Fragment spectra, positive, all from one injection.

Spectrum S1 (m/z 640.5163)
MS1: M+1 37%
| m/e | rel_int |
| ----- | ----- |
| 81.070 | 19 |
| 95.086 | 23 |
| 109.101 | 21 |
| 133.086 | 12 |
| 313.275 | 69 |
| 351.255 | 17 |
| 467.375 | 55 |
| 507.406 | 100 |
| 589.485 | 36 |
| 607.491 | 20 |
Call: Tentative composition C37H70NO7+. RT = 4.3 min CE 35.
Assigned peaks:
81.070 C6H9+
95.086 C7H11+
109.101 C8H13+
313.275 C19H37O3+
351.255 C21H35O4+
467.375 C28H51O5+ (C9H19NO2 lost)
507.406 C31H55O5+ (C6H15NO2 lost)

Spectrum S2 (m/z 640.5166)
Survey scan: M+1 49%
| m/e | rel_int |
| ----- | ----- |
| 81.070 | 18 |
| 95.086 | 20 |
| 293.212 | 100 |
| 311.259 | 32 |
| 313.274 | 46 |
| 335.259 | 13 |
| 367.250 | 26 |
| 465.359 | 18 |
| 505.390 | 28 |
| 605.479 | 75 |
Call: Tentative composition C37H70NO7+. RT = 4.4 min CE 35.
Assigned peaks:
81.070 C6H9+
95.086 C7H11+
293.212 C18H29O3+
311.259 C19H35O3+
313.274 C19H37O3+
335.259 C21H35O3+
367.250 C21H35O5+
465.359 C28H49O5+ (C9H21NO2 lost)
605.479 C37H65O6+ (H2O + NH3 lost)

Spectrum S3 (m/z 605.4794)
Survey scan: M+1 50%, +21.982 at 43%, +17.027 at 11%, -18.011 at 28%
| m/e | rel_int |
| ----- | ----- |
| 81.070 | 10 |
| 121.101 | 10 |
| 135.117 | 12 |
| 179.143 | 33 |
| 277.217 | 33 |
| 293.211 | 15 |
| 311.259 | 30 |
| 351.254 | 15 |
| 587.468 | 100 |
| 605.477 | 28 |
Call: Ion formula C37H65O6+; adduct and structure open. Likely class: Glycerolipids. RT = 4.6 min CE 35.
Assigned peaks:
81.070 C6H9+
179.143 C12H19O+
277.217 C18H29O2+
293.211 C18H29O3+
311.259 C19H35O3+
351.254 C21H35O4+
587.468 C37H63O5+ (H2O lost)
605.477 precursor

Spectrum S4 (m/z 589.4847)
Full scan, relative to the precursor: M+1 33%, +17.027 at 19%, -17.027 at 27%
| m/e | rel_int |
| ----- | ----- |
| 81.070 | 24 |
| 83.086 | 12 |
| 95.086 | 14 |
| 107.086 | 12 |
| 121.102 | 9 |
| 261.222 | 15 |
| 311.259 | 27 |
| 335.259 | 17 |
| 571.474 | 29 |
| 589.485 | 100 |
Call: Ion formula C37H65O5+; adduct and structure open. Likely class: Glycerolipids. RT = 4.5 min CE 35.
Assigned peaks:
81.070 C6H9+
83.086 C6H11+
95.086 C7H11+
107.086 C8H11+
261.222 C18H29O+
311.259 C19H35O3+
335.259 C21H35O3+
571.474 C37H63O4+ (H2O lost)
589.485 precursor

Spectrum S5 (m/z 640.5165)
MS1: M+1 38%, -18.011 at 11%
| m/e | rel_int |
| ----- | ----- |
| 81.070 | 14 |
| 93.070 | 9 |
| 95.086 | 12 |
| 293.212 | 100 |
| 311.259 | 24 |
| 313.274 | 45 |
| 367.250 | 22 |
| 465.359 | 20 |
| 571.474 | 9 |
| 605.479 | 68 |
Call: Tentative composition C37H70NO7+. RT = 4.5 min CE 35.
Assigned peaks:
81.070 C6H9+
93.070 C7H9+
95.086 C7H11+
293.212 C18H29O3+
311.259 C19H35O3+
313.274 C19H37O3+
367.250 C21H35O5+
465.359 C28H49O5+ (C9H21NO2 lost)
605.479 C37H65O6+ (H2O + NH3 lost)

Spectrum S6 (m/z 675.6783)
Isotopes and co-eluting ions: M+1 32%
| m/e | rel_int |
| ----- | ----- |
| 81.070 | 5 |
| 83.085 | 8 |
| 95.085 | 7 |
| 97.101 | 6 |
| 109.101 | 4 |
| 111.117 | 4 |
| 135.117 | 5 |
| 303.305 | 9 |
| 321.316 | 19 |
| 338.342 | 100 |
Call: Ion formula C44H87N2O2+; adduct and structure open. RT = 4.6 min CE 35.
Assigned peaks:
81.070 C6H9+
83.085 C6H11+
95.085 C7H11+
97.101 C7H13+
109.101 C8H13+
303.305 C22H39+
321.316 C22H41O+
338.342 C22H44NO+

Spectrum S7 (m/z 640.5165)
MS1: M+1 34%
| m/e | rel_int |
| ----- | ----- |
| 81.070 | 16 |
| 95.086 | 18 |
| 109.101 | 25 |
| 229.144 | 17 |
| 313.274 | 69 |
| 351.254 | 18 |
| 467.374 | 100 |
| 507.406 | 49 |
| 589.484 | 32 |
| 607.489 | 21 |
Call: Tentative composition C37H70NO7+. RT = 4.6 min CE 35.
Assigned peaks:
81.070 C6H9+
95.086 C7H11+
109.101 C8H13+
229.144 C12H21O4+
313.274 C19H37O3+
351.254 C21H35O4+
467.374 C28H51O5+ (C9H19NO2 lost)
507.406 C31H55O5+ (C6H15NO2 lost)

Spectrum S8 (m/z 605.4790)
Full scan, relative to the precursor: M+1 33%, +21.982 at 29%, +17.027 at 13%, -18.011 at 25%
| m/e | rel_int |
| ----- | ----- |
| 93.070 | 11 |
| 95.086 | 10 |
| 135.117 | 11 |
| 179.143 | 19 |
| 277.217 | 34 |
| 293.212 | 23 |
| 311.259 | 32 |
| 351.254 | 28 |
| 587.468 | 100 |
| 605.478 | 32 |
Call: Ion formula C37H65O6+; adduct and structure open. RT = 4.6 min CE 35.
Assigned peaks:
93.070 C7H9+
95.086 C7H11+
179.143 C12H19O+
277.217 C18H29O2+
293.212 C18H29O3+
311.259 C19H35O3+
351.254 C21H35O4+
587.468 C37H63O5+ (H2O lost)
605.478 precursor

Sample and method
Organism: Homo sapiens
Mass spectrometer: Obitrap ID-X Tribrid
Method: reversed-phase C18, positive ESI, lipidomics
Time: 2-10 days (fresh, pre-placement)
Decomposition stage: Fresh
Material: tibial bone
Clinical group: deceased body donor
Title: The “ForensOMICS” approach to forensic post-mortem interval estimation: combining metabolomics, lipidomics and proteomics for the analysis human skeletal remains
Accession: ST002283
